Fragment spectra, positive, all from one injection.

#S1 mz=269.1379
69.070 24 C5H9+
85.065 19 C5H9O+
86.096 20
93.070 19 C7H9+
107.085 25 C8H11+
121.101 20
131.085 100 C10H11+
133.065 48 C9H9O+
138.055 53
145.101 51 C11H13+
149.096 60 C10H13O+
150.091 31
163.111 31 C11H15O+
191.106 86 C12H15O2+ loss of C2H6O3
205.122 20 C13H17O2+ loss of CH2O2 + H2O
209.117 92 C12H17O3+ loss of C2H4O2
233.116 21 C14H17O3+ loss of 2 H2O
251.126 47
-> Formula only (level 4): ion C14H21O5+; adduct uncertain. Eluted at 3.9 min.

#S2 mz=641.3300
102.091 12
121.101 6
123.044 9 C7H7O2+
141.054 5 C7H9O3+
145.101 7 C11H13+
161.096 7 C11H13O+
163.111 23 C11H15O+
175.111 5 C12H15O+
181.122 23 C11H17O2+
225.127 4 C16H17O+
239.142 6 C17H19O+
243.138 4
257.153 9 C17H21O2+
267.137 21 C18H19O2+
285.148 26 C18H21O3+
303.158 34 C18H23O4+
321.169 100 C18H25O5+
322.172 7
-> Composition C36H49O10+; not identified further. Eluted at 3.9 min.

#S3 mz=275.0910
69.033 3
95.085 2
133.101 2
151.039 6 C8H7O3+
169.064 3
183.080 2
197.059 4
198.067 6
201.091 12 C13H13O2+ loss of C2H2O3
211.075 9 C14H11O2+ loss of CH2O2 + H2O
213.091 6 C14H13O2+ loss of CH2O3
215.070 3
229.085 21 C14H13O3+ loss of CH2O2
231.101 4
239.070 12 C15H11O3+ loss of 2 H2O
257.080 100 C15H13O4+ loss of H2O
258.084 8
275.091 54 C15H15O5+ precursor
-> Composition C15H15O5+; not identified further. Likely class: Benzopyrans. Eluted at 3.9 min.

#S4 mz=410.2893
86.096 13
109.101 18 C8H13+
119.085 14 C9H11+
121.101 17
123.044 17 C7H7O2+
147.116 14 C11H15+
178.083 50
189.163 39 C14H21+
203.082 12
221.092 15
221.117 13 C13H17O3+
249.123 23
256.105 31
311.199 19 C21H27O2+ loss of C2H13NO3
329.210 76 C21H29O3+ loss of C2H11NO2
347.221 100 C21H31O4+ loss of C2H9NO
348.224 13
365.231 32 C21H33O5+ loss of C2H7N
-> Likely formula C23H36O5 ([M+NH4]+, ion C23H40NO5+). Likely class: Prenol lipids. Eluted at 3.9 min.

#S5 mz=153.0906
55.018 11 C3H3O+ loss of C6H10O
79.054 5 C6H7+ loss of C3H6O2
83.049 3 C5H7O+ loss of C4H6O
84.081 3
91.054 3 C7H7+ loss of C2H6O2
93.070 15 C7H9+ loss of C2H4O2
97.028 14 C5H5O2+ loss of C4H8
107.085 16 C8H11+ loss of CH2O2
109.065 3 C7H9O+ loss of C2H4O
111.044 3 C6H7O2+ loss of C3H6
111.080 44 C7H11O+ loss of C2H2O
112.039 12
115.039 17
125.096 27 C8H13O+ loss of CO
126.091 4
135.080 42 C9H11O+ loss of H2O
136.084 3
153.091 100 C9H13O2+ precursor
-> Composition C9H13O2+; not identified further. Eluted at 3.9 min.

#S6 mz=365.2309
81.070 42 C6H9+
95.049 36 C6H7O+
107.085 30 C8H11+
109.101 53 C8H13+
119.085 37 C9H11+
121.101 32
123.044 70 C7H7O2+
141.054 38 C7H9O3+
147.117 28 C11H15+
189.163 49 C14H21+
215.127 68 C11H19O4+
221.116 44 C13H17O3+
249.148 34 C15H21O3+
311.199 38 C21H27O2+ loss of 3 H2O
329.210 100 C21H29O3+ loss of 2 H2O
347.182 40
347.221 94 C21H31O4+ loss of H2O
365.231 41 C21H33O5+ precursor
-> Composition C21H33O5+; not identified further. Eluted at 4.0 min.

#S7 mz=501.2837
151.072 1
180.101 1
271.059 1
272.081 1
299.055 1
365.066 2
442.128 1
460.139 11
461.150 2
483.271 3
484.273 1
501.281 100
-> No annotation. Eluted at 4.0 min.

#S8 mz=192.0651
150.055 3
174.055 83 C10H8NO2+ loss of H2O
175.058 5
192.065 100 C10H10NO3+ precursor
-> Composition C10H10NO3+; not identified further. Eluted at 4.1 min.

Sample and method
Organism: Alternaria
MS platform: Q Exactive
Method: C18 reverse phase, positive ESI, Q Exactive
Time: 3 weeks
Extract: ethyl acetate
Material: fungal culture extract
Dataset: Chemical and Genetic Fungal Diversity
